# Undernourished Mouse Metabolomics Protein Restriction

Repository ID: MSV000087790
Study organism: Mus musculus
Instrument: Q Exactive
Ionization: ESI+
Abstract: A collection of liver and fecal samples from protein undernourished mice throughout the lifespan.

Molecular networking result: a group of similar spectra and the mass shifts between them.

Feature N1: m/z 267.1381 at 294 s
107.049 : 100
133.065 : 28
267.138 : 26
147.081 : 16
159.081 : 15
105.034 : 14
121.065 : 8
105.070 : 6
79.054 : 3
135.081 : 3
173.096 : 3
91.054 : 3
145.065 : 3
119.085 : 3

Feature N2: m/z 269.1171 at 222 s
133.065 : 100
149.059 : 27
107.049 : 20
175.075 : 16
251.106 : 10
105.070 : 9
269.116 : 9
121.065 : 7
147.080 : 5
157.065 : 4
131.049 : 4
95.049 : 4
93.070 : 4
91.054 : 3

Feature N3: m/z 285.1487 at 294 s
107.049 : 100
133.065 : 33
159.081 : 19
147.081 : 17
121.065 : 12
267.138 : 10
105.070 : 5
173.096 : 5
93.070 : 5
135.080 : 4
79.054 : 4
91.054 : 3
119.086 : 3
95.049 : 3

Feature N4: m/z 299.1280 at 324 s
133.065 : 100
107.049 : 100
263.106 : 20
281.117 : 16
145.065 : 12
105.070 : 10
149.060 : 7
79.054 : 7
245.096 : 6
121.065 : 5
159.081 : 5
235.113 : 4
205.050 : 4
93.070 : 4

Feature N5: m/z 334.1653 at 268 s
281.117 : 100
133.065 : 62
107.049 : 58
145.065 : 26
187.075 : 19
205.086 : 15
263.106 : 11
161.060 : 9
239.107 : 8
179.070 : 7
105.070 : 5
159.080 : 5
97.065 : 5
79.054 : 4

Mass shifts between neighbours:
N4 = N3 +O -H2 (13.979)
N4 = N1 +O2 (31.990)
N4 = N2 +CH2O (30.011)
N5 = N4 +H5NO (35.037)

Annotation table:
N4: Putatively Enterolactone (C18H18O4, [M+H]+): O=C1OCC(Cc2cccc(O)c2)C1Cc1cccc(O)c1. Class: Furanoid lignans.
N3: Neutral formula C18H22O4 ([M+H-H2O]+); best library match Enterodiol, SMILES OCC(Cc1cccc(O)c1)C(CO)Cc1cccc(O)c1. Isomers are not excluded. Belongs to Lignans, neolignans and related compounds / Dibenzylbutane lignans.
N1: Ion formula C18H19O2+; adduct and structure open.
N2: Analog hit: Equol | Oc1ccc(C2COc3cc(O)ccc3C2)cc1 | [M+H]+ | delta +26.0157 | +C2H2. That gives C17H16O3 ([M+H]+). Probably C2H2 more (two carbons and a double bond); the site is not known. The scaffold is a hypothesis.
N5: Likely formula C18H20O5 ([M+NH4]+, ion C18H24NO5+).
